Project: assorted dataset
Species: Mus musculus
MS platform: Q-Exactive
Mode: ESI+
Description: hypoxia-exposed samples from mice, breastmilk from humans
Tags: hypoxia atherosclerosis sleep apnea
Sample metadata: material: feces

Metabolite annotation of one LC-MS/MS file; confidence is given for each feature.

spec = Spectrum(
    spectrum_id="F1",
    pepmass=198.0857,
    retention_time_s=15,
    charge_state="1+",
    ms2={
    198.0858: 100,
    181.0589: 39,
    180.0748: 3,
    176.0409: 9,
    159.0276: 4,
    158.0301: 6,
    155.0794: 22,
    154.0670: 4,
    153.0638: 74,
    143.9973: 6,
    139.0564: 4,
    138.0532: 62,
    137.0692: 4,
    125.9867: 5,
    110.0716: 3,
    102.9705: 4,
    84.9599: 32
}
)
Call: Level 3: C6H13N3O3 | [M+Na]+ | Citrulline or isomer | N=C(O)NCCCC(N)C(=O)O.
Annotated peaks: 137.0692 C5H10N2NaO+ (CH3NO2 lost) | 138.0532 C5H9NNaO2+ (CH4N2O lost) | 153.0638 C5H10N2NaO2+ (CH3NO lost) | 155.0794 C5H12N2NaO2+ (HNCO lost) | 180.0748 C6H11N3NaO2+ (H2O lost) | 181.0589 C6H10N2NaO3+ (NH3 lost) | 198.0858 precursor

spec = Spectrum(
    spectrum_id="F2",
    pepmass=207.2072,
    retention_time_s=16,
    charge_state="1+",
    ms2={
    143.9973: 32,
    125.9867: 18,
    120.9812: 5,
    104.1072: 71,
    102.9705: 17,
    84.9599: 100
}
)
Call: No annotation.

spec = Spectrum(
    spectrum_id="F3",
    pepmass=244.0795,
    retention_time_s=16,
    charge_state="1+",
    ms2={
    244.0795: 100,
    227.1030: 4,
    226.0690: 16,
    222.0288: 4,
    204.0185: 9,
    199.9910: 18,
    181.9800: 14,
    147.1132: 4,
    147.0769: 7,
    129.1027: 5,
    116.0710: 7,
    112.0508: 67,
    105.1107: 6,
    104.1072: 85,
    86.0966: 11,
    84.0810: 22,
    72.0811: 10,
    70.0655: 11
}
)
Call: C8H15NNaO6+; most likely C8H15NO6 as [M+Na]+. No structure assigned. Likely class: Organooxygen compounds. Confidence 0.95.
Chance of each structure for C8H15NO6 [M+Na]+: CN(C=O)C1C(O)OC(CO)C(O)C1O, p=0.26 | N-Acetyl-D-Mannosamine, CC(=O)NC(C=O)C(O)C(O)C(O)CO, p=0.11 | N-acetylglucosamine, CC(=O)NC1C(O)OC(CO)C(O)C1O, p=0.10 | not listed, p=0.53
Annotated peaks: 70.0655 C4H8N+ | 72.0811 C4H10N+ | 84.0810 C5H10N+ | 86.0966 C5H12N+ | 104.1072 C5H14NO+ | 116.0710 C5H10NO2+ | 226.0690 C8H13NNaO5+ (H2O lost) | 244.0795 precursor

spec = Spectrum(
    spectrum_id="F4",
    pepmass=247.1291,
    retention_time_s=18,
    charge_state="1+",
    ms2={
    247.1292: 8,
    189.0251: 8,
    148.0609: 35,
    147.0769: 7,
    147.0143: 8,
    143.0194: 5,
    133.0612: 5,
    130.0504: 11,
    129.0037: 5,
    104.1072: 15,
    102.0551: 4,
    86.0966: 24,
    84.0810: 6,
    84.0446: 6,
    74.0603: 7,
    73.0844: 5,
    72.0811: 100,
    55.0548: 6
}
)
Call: C10H19N2O5+; most likely C10H18N2O5 as [M+H]+. No structure assigned. Likely class: Carboxylic acids and derivatives. Confidence 0.96.
Chance of each structure for C10H18N2O5 [M+H]+: Val-Glu, CC(C)C(N)C(=O)NC(CCC(=O)O)C(=O)O, p=0.30 | gamma-glutamylvaline, CC(C)C(NC(=O)CCC(N)C(=O)O)C(=O)O, p=0.04 | not listed, p=0.66
Annotated peaks: 55.0548 C4H7+ | 72.0811 C4H10N+ | 74.0603 C3H8NO+ | 84.0446 C4H6NO+ | 84.0810 C5H10N+ | 86.0966 C5H12N+ | 102.0551 C4H8NO2+ | 104.1072 C5H14NO+ | 130.0504 C5H8NO3+ | 133.0612 C4H9N2O3+ | 147.0769 C5H11N2O3+ | 148.0609 C5H10NO4+ (C5H9NO lost) | 247.1292 precursor

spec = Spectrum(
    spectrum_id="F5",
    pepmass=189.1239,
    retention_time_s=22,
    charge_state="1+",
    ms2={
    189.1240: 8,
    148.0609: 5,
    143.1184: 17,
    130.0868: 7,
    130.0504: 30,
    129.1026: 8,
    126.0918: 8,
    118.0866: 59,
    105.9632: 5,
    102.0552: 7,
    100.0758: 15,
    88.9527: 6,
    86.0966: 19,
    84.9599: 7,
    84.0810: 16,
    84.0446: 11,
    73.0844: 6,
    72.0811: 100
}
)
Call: C8H17N2O3+; most likely C8H16N2O3 as [M+H]+. No structure assigned. Likely class: Carboxylic acids and derivatives. Confidence 0.96.
Chance of each structure for C8H16N2O3 [M+H]+: Ala-Val, CC(N)C(=O)NC(C(=O)O)C(C)C, p=0.15 | 2-(3-aminopropanoylamino)-3-methylbutanoic acid, CC(C)C(NC(=O)CCN)C(=O)O, p=0.04 | not listed, p=0.81
Annotated peaks: 72.0811 C4H10N+ | 84.0446 C4H6NO+ | 84.0810 C5H10N+ | 86.0966 C5H12N+ | 100.0758 C5H10NO+ (C3H7NO2 lost) | 102.0552 C4H8NO2+ (C4H9NO lost) | 118.0866 C5H12NO2+ (C3H5NO lost) | 126.0918 C7H12NO+ (CH5NO2 lost) | 129.1026 C6H13N2O+ (C2H4O2 lost) | 130.0504 C5H8NO3+ (C3H9N lost) | 130.0868 C6H12NO2+ (C2H5NO lost) | 143.1184 C7H15N2O+ (CH2O2 lost) | 189.1240 precursor

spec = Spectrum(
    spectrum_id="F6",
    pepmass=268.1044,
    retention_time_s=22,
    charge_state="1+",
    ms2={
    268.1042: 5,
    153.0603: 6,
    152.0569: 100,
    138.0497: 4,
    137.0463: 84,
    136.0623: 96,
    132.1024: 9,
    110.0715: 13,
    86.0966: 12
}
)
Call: C10H14N5O4+; most likely C10H13N5O4 as [M+H]+. No structure assigned. Likely class: Purine nucleosides. Confidence 1.00.
Chance of each structure for C10H13N5O4 [M+H]+: 2'-Deoxyguanosine, N=c1nc(O)c2ncn(C3CC(O)C(CO)O3)c2[nH]1, p=0.14 | not listed, p=0.86
Annotated peaks: 110.0715 C5H8N3+ | 136.0623 C5H6N5+ | 137.0463 C5H5N4O+ | 152.0569 C5H6N5O+ | 268.1042 precursor

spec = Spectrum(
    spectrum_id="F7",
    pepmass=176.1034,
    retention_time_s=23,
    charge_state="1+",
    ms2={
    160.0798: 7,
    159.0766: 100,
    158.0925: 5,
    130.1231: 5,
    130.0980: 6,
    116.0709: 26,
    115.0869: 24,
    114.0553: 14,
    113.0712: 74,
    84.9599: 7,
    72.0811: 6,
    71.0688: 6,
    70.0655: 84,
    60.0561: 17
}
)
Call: Neutral formula C6H13N3O3 ([M+H]+); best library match Citrulline, SMILES N=C(O)NCCCC(N)C(=O)O. Compound class: Carboxylic acids and derivatives.
Annotated peaks: 70.0655 C4H8N+ | 113.0712 C5H9N2O+ (CH5NO2 lost) | 114.0553 C5H8NO2+ (CH6N2O lost) | 115.0869 C5H11N2O+ (CH3NO2 lost) | 116.0709 C5H10NO2+ (CH4N2O lost) | 130.0980 C5H12N3O+ (CH2O2 lost) | 159.0766 C6H11N2O3+ (NH3 lost)

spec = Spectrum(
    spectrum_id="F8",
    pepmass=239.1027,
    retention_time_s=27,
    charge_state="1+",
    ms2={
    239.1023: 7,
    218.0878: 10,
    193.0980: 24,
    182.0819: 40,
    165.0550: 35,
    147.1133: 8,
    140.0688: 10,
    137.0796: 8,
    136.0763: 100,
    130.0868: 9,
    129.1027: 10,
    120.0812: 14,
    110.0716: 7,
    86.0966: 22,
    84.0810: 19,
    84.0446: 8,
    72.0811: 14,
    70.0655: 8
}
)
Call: Formula C11H14N2O4, ion [M+H]+. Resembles Gly-Tyr (NCC(O)=NC(Cc1ccc(O)cc1)C(=O)O) but not peak for peak; possibly an isomer. (Carboxylic acids and derivatives).
Annotated peaks: 70.0655 C4H8N+ | 72.0811 C4H10N+ | 84.0810 C5H10N+ | 86.0966 C5H12N+ | 120.0812 C8H10N+ | 130.0868 C6H12NO2+ | 136.0763 C8H10NO+ | 165.0550 C9H9O3+ (C2H6N2O lost) | 182.0819 C9H12NO3+ (C2H3NO lost) | 193.0980 C10H13N2O2+ (CH2O2 lost) | 239.1023 precursor

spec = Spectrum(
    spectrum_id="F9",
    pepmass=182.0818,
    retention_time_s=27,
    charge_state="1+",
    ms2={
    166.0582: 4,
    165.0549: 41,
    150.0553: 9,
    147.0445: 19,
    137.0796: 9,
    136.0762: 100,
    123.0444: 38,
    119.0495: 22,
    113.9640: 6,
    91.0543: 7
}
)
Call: Neutral formula C9H11NO3 ([M+H]+); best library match Tyrosine, SMILES O=C(O)C(N)Cc1ccc(O)cc1. May be an in-source fragment of F8.
Annotated peaks: 91.0543 C7H7+ (C2H5NO3 lost) | 119.0495 C8H7O+ (CH5NO2 lost) | 123.0444 C7H7O2+ (C2H5NO lost) | 136.0762 C8H10NO+ (CH2O2 lost) | 147.0445 C9H7O2+ (H2O + NH3 lost) | 165.0549 C9H9O3+ (NH3 lost)

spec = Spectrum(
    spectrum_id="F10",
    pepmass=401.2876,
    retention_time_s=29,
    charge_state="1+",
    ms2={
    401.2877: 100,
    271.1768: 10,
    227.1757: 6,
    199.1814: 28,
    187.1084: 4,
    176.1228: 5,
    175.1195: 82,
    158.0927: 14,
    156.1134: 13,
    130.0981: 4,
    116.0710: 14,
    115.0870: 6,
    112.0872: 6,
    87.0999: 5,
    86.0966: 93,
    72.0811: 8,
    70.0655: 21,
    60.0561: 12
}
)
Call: isoleucylleucylarginine, CCC(C)C(N)C(=O)NC(CC(C)C)C(=O)NC(CCCN=C(N)N)C(=O)O or a close isomer (C18H36N6O4, [M+H]+). Likely class: Polypeptides. Confidence 0.97.
Chance of each structure for C18H36N6O4 [M+H]+: leucylleucylarginine, CC(C)CC(N)C(=O)NC(CC(C)C)C(=O)NC(CCCN=C(N)N)C(=O)O, p=0.30 | isoleucylleucylarginine, CCC(C)C(N)C(=O)NC(CC(C)C)C(=O)NC(CCCN=C(N)N)C(=O)O, p=0.04 | leucylisoleucylarginine, CCC(C)C(NC(=O)C(N)CC(C)C)C(=O)NC(CCCN=C(N)N)C(=O)O, p=0.03 | not listed, p=0.63
Annotated peaks: 70.0655 C4H8N+ | 72.0811 C4H10N+ | 86.0966 C5H12N+ | 112.0872 C5H10N3+ | 115.0870 C5H11N2O+ | 116.0710 C5H10NO2+ | 130.0981 C5H12N3O+ | 156.1134 C7H14N3O+ | 158.0927 C6H12N3O2+ | 175.1195 C6H15N4O2+ | 187.1084 C8H15N2O3+ | 199.1814 C11H23N2O+ | 227.1757 C12H23N2O2+ | 271.1768 C12H23N4O3+ | 401.2877 precursor

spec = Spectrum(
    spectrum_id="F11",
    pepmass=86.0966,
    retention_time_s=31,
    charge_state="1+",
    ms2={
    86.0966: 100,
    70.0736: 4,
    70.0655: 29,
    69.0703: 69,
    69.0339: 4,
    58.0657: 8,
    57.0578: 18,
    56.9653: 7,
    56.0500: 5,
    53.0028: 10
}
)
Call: Composition C5H12N+; not identified further. May be an in-source fragment. Confidence 1.00. Possibly an in-source product of F10.
Annotated peaks: 56.0500 C3H6N+ (C2H6 lost) | 58.0657 C3H8N+ (C2H4 lost) | 69.0703 C5H9+ (NH3 lost) | 70.0655 C4H8N+ (CH4 lost) | 86.0966 precursor

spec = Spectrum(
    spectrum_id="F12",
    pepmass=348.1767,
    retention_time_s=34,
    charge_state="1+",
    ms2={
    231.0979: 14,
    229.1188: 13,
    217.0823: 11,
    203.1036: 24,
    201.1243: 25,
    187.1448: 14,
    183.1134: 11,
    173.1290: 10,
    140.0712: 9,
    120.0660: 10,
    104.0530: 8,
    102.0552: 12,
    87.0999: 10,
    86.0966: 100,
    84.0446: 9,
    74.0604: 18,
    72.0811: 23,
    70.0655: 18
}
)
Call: C14H26N3O7+; most likely C14H25N3O7 as [M+H]+. No structure assigned. Likely class: Polypeptides. Confidence 0.91.
Annotated peaks: 70.0655 C4H8N+ | 72.0811 C4H10N+ | 74.0604 C3H8NO+ | 84.0446 C4H6NO+ | 86.0966 C5H12N+ | 102.0552 C4H8NO2+ | 120.0660 C4H10NO3+ | 140.0712 C7H10NO2+ | 173.1290 C8H17N2O2+ | 183.1134 C9H15N2O2+ | 187.1448 C9H19N2O2+ | 201.1243 C9H17N2O3+ | 203.1036 C8H15N2O4+ | 217.0823 C8H13N2O5+ | 229.1188 C10H17N2O4+ | 231.0979 C9H15N2O5+

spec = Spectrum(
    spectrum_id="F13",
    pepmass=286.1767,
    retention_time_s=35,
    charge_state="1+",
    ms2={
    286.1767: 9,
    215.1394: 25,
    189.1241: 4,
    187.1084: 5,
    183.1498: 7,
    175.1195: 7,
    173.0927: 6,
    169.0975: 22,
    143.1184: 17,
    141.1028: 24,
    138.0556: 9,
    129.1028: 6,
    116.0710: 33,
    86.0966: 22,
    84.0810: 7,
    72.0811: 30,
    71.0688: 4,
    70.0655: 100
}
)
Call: C13H24N3O4+; most likely C13H23N3O4 as [M+H]+. No structure assigned. Likely class: Carboxylic acids and derivatives. Confidence 0.99.
Chance of each structure for C13H23N3O4 [M+H]+: Ala-Val-Pro, CC(N)C(=O)NC(C(=O)N1CCCC1C(=O)O)C(C)C, p=0.30 | not listed, p=0.70
Annotated peaks: 70.0655 C4H8N+ | 72.0811 C4H10N+ | 84.0810 C5H10N+ | 86.0966 C5H12N+ | 116.0710 C5H10NO2+ | 129.1028 C6H13N2O+ | 138.0556 C7H8NO2+ | 141.1028 C7H13N2O+ | 143.1184 C7H15N2O+ | 169.0975 C8H13N2O2+ | 173.0927 C7H13N2O3+ | 183.1498 C10H19N2O+ | 187.1084 C8H15N2O3+ (C5H9NO lost) | 189.1241 C8H17N2O3+ (C5H7NO lost) | 215.1394 C10H19N2O3+ (C3H5NO lost) | 286.1767 precursor

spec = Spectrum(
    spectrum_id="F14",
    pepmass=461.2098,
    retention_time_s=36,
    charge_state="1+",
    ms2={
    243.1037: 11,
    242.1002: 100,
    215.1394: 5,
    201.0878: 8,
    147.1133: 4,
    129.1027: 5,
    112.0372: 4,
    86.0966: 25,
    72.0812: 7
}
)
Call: Composition C18H34N2NaO10+; not identified further. Confidence 0.92.
Annotated peaks: 72.0812 C4H10N+ | 86.0966 C5H12N+ | 112.0372 C3H7NNaO2+ | 129.1027 C6H13N2O+ | 147.1133 C6H15N2O2+ | 201.0878 C8H13N2O4+ | 215.1394 C10H19N2O3+ | 242.1002 C9H17NNaO5+

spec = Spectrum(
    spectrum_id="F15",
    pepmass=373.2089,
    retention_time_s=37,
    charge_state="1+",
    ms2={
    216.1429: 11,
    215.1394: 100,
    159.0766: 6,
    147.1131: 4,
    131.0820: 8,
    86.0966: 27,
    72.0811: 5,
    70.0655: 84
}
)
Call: C16H29N4O6+; most likely C16H28N4O6 as [M+H]+. No structure assigned. Likely class: Polypeptides. Confidence 1.00.
Chance of each structure for C16H28N4O6 [M+H]+: CC(NC(=O)C(N)CO)C(=O)N1CCCC1C(=O)NC(C(=O)O)C(C)C (in silico), p=0.06 | CC(N)C(=O)NC(CO)C(=O)N1CCCC1C(=O)NC(C(=O)O)C(C)C (in silico), p=0.06 | not listed, p=0.88
Annotated peaks: 70.0655 C4H8N+ | 72.0811 C4H10N+ | 86.0966 C5H12N+ | 131.0820 C5H11N2O2+ | 147.1131 C6H15N2O2+ | 159.0766 C6H11N2O3+ | 215.1394 C10H19N2O3+

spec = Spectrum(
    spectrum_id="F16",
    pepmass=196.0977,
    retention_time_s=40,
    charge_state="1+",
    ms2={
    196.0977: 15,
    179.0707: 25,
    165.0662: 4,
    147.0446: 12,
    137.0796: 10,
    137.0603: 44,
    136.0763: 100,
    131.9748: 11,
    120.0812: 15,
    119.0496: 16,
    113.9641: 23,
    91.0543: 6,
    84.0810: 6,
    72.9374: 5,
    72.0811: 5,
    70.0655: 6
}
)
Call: Level 3: C10H13NO3 | [M+H]+ | Tyrosine methyl ester or isomer | c1cc(CC(N)C(=O)OC)ccc1O. Belongs to Organic acids and derivatives > Carboxylic acids and derivatives.
Annotated peaks: 91.0543 C7H7+ | 119.0496 C8H7O+ (C2H7NO2 lost) | 136.0763 C8H10NO+ (C2H4O2 lost) | 137.0603 C8H9O2+ (C2H5NO lost) | 147.0446 C9H7O2+ (CH7NO lost) | 179.0707 C10H11O3+ (NH3 lost) | 196.0977 precursor

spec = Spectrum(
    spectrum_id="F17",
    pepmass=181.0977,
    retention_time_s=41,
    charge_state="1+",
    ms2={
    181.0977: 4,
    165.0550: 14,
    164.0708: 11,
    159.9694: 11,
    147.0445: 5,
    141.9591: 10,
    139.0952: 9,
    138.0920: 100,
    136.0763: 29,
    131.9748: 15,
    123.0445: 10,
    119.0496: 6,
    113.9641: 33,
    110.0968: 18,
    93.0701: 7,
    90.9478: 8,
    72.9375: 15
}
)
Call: Composition C9H13N2O2+; not identified further. Confidence 0.92.
Annotated peaks: 93.0701 C7H9+ (C2H4N2O2 lost) | 110.0968 C7H12N+ (C2HNO2 lost) | 119.0496 C8H7O+ (CH6N2O lost) | 123.0445 C7H7O2+ (C2H6N2 lost) | 136.0763 C8H10NO+ (CH3NO lost) | 138.0920 C8H12NO+ (HNCO lost) | 164.0708 C9H10NO2+ (NH3 lost) | 181.0977 precursor

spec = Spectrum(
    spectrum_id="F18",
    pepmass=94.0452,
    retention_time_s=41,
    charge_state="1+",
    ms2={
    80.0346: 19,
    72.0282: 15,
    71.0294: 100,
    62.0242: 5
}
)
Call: No confident match or formula.

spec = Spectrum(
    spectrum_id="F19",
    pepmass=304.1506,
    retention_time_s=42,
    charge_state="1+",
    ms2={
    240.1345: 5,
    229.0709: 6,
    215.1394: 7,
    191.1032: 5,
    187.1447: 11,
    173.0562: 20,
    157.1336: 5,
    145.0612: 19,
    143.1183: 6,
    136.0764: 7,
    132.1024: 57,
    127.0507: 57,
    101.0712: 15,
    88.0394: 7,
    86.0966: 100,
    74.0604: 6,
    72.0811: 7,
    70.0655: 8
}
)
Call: C12H22N3O6+; most likely C12H21N3O6 as [M+H]+. No structure assigned. Confidence 0.97.
Chance of each structure for C12H21N3O6 [M+H]+: Gly-Asp-Leu, CC(C)CC(NC(=O)C(CC(=O)O)NC(=O)CN)C(=O)O, p=0.11 | Gly-Asp-Ile, CCC(C)C(NC(=O)C(CC(=O)O)NC(=O)CN)C(=O)O, p=0.11 | not listed, p=0.78
Annotated peaks: 70.0655 C4H8N+ | 72.0811 C4H10N+ | 74.0604 C3H8NO+ | 86.0966 C5H12N+ | 88.0394 C3H6NO2+ | 101.0712 C4H9N2O+ | 127.0507 C5H7N2O2+ | 132.1024 C6H14NO2+ | 136.0764 C8H10NO+ | 143.1183 C7H15N2O+ | 145.0612 C5H9N2O3+ | 157.1336 C8H17N2O+ | 173.0562 C6H9N2O4+ | 187.1447 C9H19N2O2+ | 191.1032 C7H15N2O4+ | 215.1394 C10H19N2O3+ (C2H3NO3 lost) | 229.0709 C10H13O6+ (C2H9N3 lost) | 240.1345 C11H18N3O3+ (CH2O2 + H2O lost)

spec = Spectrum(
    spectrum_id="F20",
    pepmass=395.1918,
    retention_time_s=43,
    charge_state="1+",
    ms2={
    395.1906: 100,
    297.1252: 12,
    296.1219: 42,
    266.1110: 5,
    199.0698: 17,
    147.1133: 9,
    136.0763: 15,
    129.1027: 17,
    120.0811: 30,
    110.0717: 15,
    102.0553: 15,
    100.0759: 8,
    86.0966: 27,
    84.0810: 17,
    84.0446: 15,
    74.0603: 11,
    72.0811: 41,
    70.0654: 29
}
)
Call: C16H28N4NaO6+; most likely C16H28N4O6 as [M+Na]+. No structure assigned. Likely class: Polypeptides. Confidence 0.93.
Chance of each structure for C16H28N4O6 [M+Na]+: CC(N)C(=O)NC(CO)C(=O)N1CCCC1C(=O)NC(C(=O)O)C(C)C (in silico), p=0.21 | not listed, p=0.79
Annotated peaks: 70.0654 C4H8N+ | 72.0811 C4H10N+ | 74.0603 C3H8NO+ | 84.0446 C4H6NO+ | 84.0810 C5H10N+ | 86.0966 C5H12N+ | 100.0759 C5H10NO+ | 102.0553 C4H8NO2+ | 110.0717 C5H8N3+ | 120.0811 C8H10N+ | 129.1027 C6H13N2O+ | 136.0763 C8H10NO+ | 147.1133 C6H15N2O2+ | 199.0698 C6H12N2NaO4+ | 266.1110 C10H17N3NaO4+ | 296.1219 C11H19N3NaO5+ (C5H9NO lost) | 395.1906 precursor

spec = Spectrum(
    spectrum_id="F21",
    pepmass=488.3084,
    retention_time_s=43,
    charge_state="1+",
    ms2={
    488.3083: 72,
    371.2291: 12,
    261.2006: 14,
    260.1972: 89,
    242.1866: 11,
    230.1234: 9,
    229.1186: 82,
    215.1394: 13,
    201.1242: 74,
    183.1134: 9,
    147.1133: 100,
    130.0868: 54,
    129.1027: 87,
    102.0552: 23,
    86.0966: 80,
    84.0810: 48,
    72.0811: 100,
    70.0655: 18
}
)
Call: C22H42N5O7+; most likely C22H41N5O7 as [M+H]+. No structure assigned. Likely class: Polypeptides. Confidence 0.99.
Annotated peaks: 70.0655 C4H8N+ | 72.0811 C4H10N+ | 84.0810 C5H10N+ | 86.0966 C5H12N+ | 102.0552 C4H8NO2+ | 129.1027 C6H13N2O+ | 130.0868 C6H12NO2+ | 147.1133 C6H15N2O2+ | 183.1134 C9H15N2O2+ | 201.1242 C9H17N2O3+ | 215.1394 C10H19N2O3+ | 229.1186 C10H17N2O4+ | 242.1866 C12H24N3O2+ | 260.1972 C12H26N3O3+ | 371.2291 C17H31N4O5+ | 488.3083 precursor

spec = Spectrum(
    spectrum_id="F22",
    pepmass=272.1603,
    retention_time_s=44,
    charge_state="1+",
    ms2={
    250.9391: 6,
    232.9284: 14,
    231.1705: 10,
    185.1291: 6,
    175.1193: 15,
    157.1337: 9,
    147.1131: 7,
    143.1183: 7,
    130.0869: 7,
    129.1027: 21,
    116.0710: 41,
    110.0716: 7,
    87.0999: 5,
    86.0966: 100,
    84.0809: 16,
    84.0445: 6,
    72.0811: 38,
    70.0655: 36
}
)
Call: C12H22N3O4+; most likely C12H21N3O4 as [M+H]+. No structure assigned. Confidence 0.94.
Chance of each structure for C12H21N3O4 [M+H]+: Gly-Val-Pro, CC(C)C(NC(=O)CN)C(=O)N1CCCC1C(=O)O, p=0.28 | not listed, p=0.72
Annotated peaks: 70.0655 C4H8N+ | 72.0811 C4H10N+ | 84.0445 C4H6NO+ | 84.0809 C5H10N+ | 86.0966 C5H12N+ | 110.0716 C5H8N3+ | 116.0710 C5H10NO2+ | 129.1027 C6H13N2O+ | 130.0869 C6H12NO2+ | 143.1183 C7H15N2O+ | 147.1131 C6H15N2O2+ | 157.1337 C8H17N2O+ | 185.1291 C9H17N2O2+ (C3H5NO2 lost)

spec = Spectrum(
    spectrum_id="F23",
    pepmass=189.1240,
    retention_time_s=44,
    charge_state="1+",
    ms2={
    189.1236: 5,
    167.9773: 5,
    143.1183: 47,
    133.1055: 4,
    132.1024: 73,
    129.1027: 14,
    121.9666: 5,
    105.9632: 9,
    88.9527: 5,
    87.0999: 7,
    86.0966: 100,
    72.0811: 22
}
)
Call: C8H17N2O3+; most likely C8H16N2O3 as [M+H]+. No structure assigned. Likely class: Carboxylic acids and derivatives. Confidence 0.98.
Chance of each structure for C8H16N2O3 [M+H]+: Gly-Ile, CCC(C)C(NC(=O)CN)C(=O)O, p=0.14 | Gly-Leu, CC(C)CC(NC(=O)CN)C(=O)O, p=0.07 | not listed, p=0.79
Annotated peaks: 72.0811 C4H10N+ | 86.0966 C5H12N+ | 129.1027 C6H13N2O+ (C2H4O2 lost) | 132.1024 C6H14NO2+ (C2H3NO lost) | 143.1183 C7H15N2O+ (CH2O2 lost) | 189.1236 precursor

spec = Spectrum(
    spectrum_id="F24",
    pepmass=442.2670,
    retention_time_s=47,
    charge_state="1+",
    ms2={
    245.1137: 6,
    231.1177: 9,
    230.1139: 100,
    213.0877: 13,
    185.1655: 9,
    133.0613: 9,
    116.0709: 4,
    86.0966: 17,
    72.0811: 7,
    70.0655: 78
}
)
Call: C20H36N5O6+; most likely C20H35N5O6 as [M+H]+. No structure assigned. Confidence 0.99.
Chance of each structure for C20H35N5O6 [M+H]+: CC(C)CC(N)C(=O)NC(C(=O)N1CCCC1C(=O)NC(CC(N)=O)C(=O)O)C(C)C (in silico), p=0.07 | CCC(C)C(N)C(=O)NC(C(=O)N1CCCC1C(=O)NC(CC(N)=O)C(=O)O)C(C)C (in silico), p=0.04 | not listed, p=0.89
Annotated peaks: 70.0655 C4H8N+ | 72.0811 C4H10N+ | 86.0966 C5H12N+ | 116.0709 C5H10NO2+ | 133.0613 C4H9N2O3+ | 185.1655 C10H21N2O+ | 213.0877 C9H13N2O4+ | 230.1139 C9H16N3O4+ | 245.1137 C10H17N2O5+

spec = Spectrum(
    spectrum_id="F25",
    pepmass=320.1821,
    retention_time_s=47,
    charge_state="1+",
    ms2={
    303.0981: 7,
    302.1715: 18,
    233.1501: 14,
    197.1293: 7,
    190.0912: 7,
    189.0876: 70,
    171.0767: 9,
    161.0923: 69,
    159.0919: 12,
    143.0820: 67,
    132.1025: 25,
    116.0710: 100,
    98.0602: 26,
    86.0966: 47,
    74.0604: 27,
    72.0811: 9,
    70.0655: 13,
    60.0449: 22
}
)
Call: C13H26N3O6+; most likely C13H25N3O6 as [M+H]+. No structure assigned. Confidence 0.99.
Chance of each structure for C13H25N3O6 [M+H]+: Ser-Thr-Ile, CCC(C)C(NC(=O)C(NC(=O)C(N)CO)C(C)O)C(=O)O, p=0.11 | Ser-Thr-Leu, CC(C)CC(NC(=O)C(NC(=O)C(N)CO)C(C)O)C(=O)O, p=0.09 | not listed, p=0.80
Annotated peaks: 60.0449 C2H6NO+ | 70.0655 C4H8N+ | 72.0811 C4H10N+ | 74.0604 C3H8NO+ | 86.0966 C5H12N+ | 98.0602 C5H8NO+ | 116.0710 C5H10NO2+ | 132.1025 C6H14NO2+ | 143.0820 C6H11N2O2+ | 159.0919 C10H11N2+ | 161.0923 C6H13N2O3+ | 171.0767 C7H11N2O3+ | 189.0876 C7H13N2O4+ | 197.1293 C10H17N2O2+ | 233.1501 C10H21N2O4+ (C3H5NO2 lost) | 302.1715 C13H24N3O5+ (H2O lost)

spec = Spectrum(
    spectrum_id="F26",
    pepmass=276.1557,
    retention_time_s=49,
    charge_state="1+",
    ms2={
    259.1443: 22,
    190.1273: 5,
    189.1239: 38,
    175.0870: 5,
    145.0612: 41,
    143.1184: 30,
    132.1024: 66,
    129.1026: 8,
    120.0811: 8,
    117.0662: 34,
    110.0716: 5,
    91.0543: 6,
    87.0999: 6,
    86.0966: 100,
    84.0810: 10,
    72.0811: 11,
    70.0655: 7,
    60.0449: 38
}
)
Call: C11H22N3O5+; most likely C11H21N3O5 as [M+H]+. No structure assigned. Likely class: Carboxylic acids and derivatives. Confidence 0.99.
Chance of each structure for C11H21N3O5 [M+H]+: Ser-Gly-Leu, CC(C)CC(NC(=O)CNC(=O)C(N)CO)C(=O)O, p=0.45 | Ser-Gly-Ile, CCC(C)C(NC(=O)CNC(=O)C(N)CO)C(=O)O, p=0.05 | not listed, p=0.50
Annotated peaks: 60.0449 C2H6NO+ | 70.0655 C4H8N+ | 72.0811 C4H10N+ | 84.0810 C5H10N+ | 86.0966 C5H12N+ | 91.0543 C7H7+ | 110.0716 C5H8N3+ | 117.0662 C4H9N2O2+ | 120.0811 C8H10N+ | 129.1026 C6H13N2O+ | 132.1024 C6H14NO2+ | 143.1184 C7H15N2O+ | 145.0612 C5H9N2O3+ | 175.0870 C10H11N2O+ | 189.1239 C8H17N2O3+ (C3H5NO2 lost)

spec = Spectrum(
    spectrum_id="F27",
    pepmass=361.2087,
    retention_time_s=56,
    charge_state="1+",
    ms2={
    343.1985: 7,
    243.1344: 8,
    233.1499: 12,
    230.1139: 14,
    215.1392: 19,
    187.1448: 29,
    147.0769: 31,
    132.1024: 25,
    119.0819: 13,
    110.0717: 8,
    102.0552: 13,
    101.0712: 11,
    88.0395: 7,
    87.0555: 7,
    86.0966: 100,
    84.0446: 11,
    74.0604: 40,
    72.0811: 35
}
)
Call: C15H29N4O6+; most likely C15H28N4O6 as [M+H]+. No structure assigned. Confidence 0.99.
Annotated peaks: 72.0811 C4H10N+ | 74.0604 C3H8NO+ | 84.0446 C4H6NO+ | 86.0966 C5H12N+ | 87.0555 C3H7N2O+ | 88.0395 C3H6NO2+ | 101.0712 C4H9N2O+ | 102.0552 C4H8NO2+ | 110.0717 C5H8N3+ | 119.0819 C4H11N2O2+ | 132.1024 C6H14NO2+ | 147.0769 C5H11N2O3+ | 187.1448 C9H19N2O2+ | 215.1392 C10H19N2O3+ | 230.1139 C9H16N3O4+ | 233.1499 C10H21N2O4+ | 243.1344 C11H19N2O4+ | 343.1985 C15H27N4O5+ (H2O lost)

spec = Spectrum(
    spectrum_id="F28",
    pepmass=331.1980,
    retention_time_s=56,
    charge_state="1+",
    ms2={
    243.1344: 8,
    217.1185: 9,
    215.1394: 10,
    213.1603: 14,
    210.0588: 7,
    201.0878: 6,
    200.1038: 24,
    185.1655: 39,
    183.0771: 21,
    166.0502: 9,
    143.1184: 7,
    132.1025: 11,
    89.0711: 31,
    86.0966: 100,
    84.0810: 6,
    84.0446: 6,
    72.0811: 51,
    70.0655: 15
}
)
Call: C14H27N4O5+; most likely C14H26N4O5 as [M+H]+. No structure assigned. Confidence 0.98.
Chance of each structure for C14H26N4O5 [M+H]+: Ala-Gln-Ile, CCC(C)C(NC(=O)C(CCC(N)=O)NC(=O)C(C)N)C(=O)O, p=0.07 | Ala-Gln-Leu, CC(C)CC(NC(=O)C(CCC(N)=O)NC(=O)C(C)N)C(=O)O, p=0.05 | not listed, p=0.88
Annotated peaks: 70.0655 C4H8N+ | 72.0811 C4H10N+ | 84.0446 C4H6NO+ | 84.0810 C5H10N+ | 86.0966 C5H12N+ | 89.0711 C3H9N2O+ | 132.1025 C6H14NO2+ | 143.1184 C7H15N2O+ | 166.0502 C8H8NO3+ | 183.0771 C8H11N2O3+ | 185.1655 C10H21N2O+ | 200.1038 C8H14N3O3+ | 201.0878 C8H13N2O4+ | 213.1603 C11H21N2O2+ | 215.1394 C10H19N2O3+ | 217.1185 C9H17N2O4+ | 243.1344 C11H19N2O4+ (C3H8N2O lost)

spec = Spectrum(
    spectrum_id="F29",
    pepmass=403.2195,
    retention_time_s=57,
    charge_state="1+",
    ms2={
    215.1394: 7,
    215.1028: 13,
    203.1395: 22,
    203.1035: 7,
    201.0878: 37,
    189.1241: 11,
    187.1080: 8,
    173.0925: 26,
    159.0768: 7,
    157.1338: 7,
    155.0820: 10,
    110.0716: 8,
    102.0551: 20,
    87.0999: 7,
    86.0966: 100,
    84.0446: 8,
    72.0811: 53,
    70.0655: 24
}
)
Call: C17H31N4O7+; most likely C17H30N4O7 as [M+H]+. No structure assigned. Confidence 0.96.
Annotated peaks: 70.0655 C4H8N+ | 72.0811 C4H10N+ | 84.0446 C4H6NO+ | 86.0966 C5H12N+ | 102.0551 C4H8NO2+ | 110.0716 C5H8N3+ | 155.0820 C7H11N2O2+ | 157.1338 C8H17N2O+ | 159.0768 C6H11N2O3+ | 173.0925 C7H13N2O3+ | 187.1080 C8H15N2O3+ | 189.1241 C8H17N2O3+ | 201.0878 C8H13N2O4+ | 203.1035 C8H15N2O4+ | 203.1395 C9H19N2O3+ | 215.1028 C9H15N2O4+ | 215.1394 C10H19N2O3+
